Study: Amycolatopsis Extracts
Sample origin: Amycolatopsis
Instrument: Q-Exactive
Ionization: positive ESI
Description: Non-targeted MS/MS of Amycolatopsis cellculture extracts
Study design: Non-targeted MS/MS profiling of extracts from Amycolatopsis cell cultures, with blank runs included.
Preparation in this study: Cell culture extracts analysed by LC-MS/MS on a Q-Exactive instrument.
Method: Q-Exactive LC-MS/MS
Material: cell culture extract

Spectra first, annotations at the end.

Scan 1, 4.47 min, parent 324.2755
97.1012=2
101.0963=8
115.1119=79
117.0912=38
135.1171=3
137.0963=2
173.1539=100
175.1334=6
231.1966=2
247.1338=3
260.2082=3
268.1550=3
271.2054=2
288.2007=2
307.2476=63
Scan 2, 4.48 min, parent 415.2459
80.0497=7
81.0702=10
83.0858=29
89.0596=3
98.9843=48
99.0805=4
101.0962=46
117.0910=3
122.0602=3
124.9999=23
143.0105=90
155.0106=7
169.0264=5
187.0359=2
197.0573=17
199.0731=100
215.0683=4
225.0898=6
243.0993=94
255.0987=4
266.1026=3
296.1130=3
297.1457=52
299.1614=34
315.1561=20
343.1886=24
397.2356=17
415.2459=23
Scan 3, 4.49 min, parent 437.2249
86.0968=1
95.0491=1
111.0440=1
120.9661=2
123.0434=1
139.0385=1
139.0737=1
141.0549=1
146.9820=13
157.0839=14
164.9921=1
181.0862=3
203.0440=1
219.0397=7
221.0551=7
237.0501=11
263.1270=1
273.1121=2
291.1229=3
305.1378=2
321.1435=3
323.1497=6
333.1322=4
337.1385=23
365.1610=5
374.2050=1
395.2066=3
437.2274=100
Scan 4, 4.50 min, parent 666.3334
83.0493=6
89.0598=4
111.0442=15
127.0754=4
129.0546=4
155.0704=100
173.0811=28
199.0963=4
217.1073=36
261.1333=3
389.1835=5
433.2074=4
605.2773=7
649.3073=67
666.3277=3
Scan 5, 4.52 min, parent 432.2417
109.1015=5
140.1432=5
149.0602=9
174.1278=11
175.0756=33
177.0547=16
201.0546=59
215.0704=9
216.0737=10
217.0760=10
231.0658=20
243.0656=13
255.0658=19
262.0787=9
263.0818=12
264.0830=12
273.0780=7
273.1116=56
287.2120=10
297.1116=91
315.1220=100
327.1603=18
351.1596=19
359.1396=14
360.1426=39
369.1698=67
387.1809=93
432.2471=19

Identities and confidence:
1 (324.2755): Likely formula C16H34O5 ([M+NH4]+, ion C16H38NO5+).
Chance of each structure for C16H34O5 [M+NH4]+: CCCCOCC(C)OCC(C)OCC(C)OCC(C)O: 0.45; 3-[3-[3-(3-butoxypropoxy)propoxy]propoxy]propan-1-ol, CCCCOCCCOCCCOCCCOCCCO: 0.16; 2-[2-[2-(2-butoxypropoxy)propoxy]propoxy]propan-1-ol, CCCCOC(C)COC(C)COC(C)COC(C)CO: 0.04; none of these: 0.35
Assigned peaks: 101.0963: C6H13O+; 115.1119: C7H15O+; 117.0912: C6H13O2+; 173.1539: C10H21O2+; 175.1334: C9H19O3+; 307.2476: C16H35O5+
2 (415.2459): Level 2: C18H39O8P | [M+H]+ | CCCCOCCOP(=O)(OCCOCCCC)OCCOCCC(C)O.
Assigned peaks: 81.0702: C6H9+; 83.0858: C6H11+; 89.0596: C4H9O2+; 98.9843: H4O4P+; 99.0805: C6H11O+; 101.0962: C6H13O+; 117.0910: C6H13O2+; 124.9999: C2H6O4P+; 143.0105: C2H8O5P+; 155.0106: C3H8O5P+; 169.0264: C4H10O5P+; 187.0359: C4H12O6P+; 197.0573: C6H14O5P+; 199.0731: C6H16O5P+; 215.0683: C6H16O6P+; 225.0898: C8H18O5P+; 243.0993: C8H20O6P+; 255.0987: C9H20O6P+; 297.1457: C12H26O6P+; 299.1614: C12H28O6P+; 315.1561: C12H28O7P+; 343.1886: C14H32O7P+; 397.2356: C18H38O7P+; 415.2459: precursor
3 (437.2249): Likely formula C18H39O8P ([M+Na]+, ion C18H39NaO8P+). Likely class: Organic phosphoric acids and derivatives.
Chance of each structure for C18H39O8P [M+Na]+: bis(2-butoxyethyl) 2-(4-hydroxybutoxy)ethyl phosphate, CCCCOCCOP(=O)(OCCOCCCC)OCCOCCCCO: 0.36; bis(2-butoxyethyl) 2-(3-hydroxybutoxy)ethyl phosphate, CCCCOCCOP(=O)(OCCOCCCC)OCCOCCC(C)O: 0.25; bis(2-butoxyethyl) 2-(2-hydroxybutoxy)ethyl phosphate, CCCCOCCOP(=O)(OCCOCCCC)OCCOCC(O)CC (in silico): 0.04; none of these: 0.35
Assigned peaks: 139.0737: C6H12NaO2+; 146.9820: C2H5NaO4P+; 157.0839: C6H14NaO3+; 164.9921: C2H7NaO5P+; 181.0862: C10H13O3+; 203.0440: C6H13NaO4P+; 219.0397: C6H13NaO5P+; 221.0551: C6H15NaO5P+; 237.0501: C6H15NaO6P+; 321.1435: C12H27NaO6P+; 337.1385: C12H27NaO7P+; 437.2274: precursor
4 (666.3334): Likely formula C30H48O15 ([M+NH4]+, ion C30H52NO15+). Likely class: Carboxylic acids and derivatives.
Chance of each structure for C30H48O15 [M+NH4]+: O=C1CCCCC(=O)OCCOCCOC(=O)CCCCC(=O)OCCOCCOC(=O)CCCCC(=O)OCCOCCO1 (in silico): 0.21; none of these: 0.79
Assigned peaks: 83.0493: C5H7O+; 89.0598: C4H9O2+; 111.0442: C6H7O2+; 127.0754: C7H11O2+; 155.0704: C8H11O3+; 173.0811: C8H13O4+; 199.0963: C10H15O4+; 217.1073: C10H17O5+; 433.2074: C20H33O10+; 649.3073: C30H49O15+; 666.3277: precursor
5 (432.2417): No annotation.
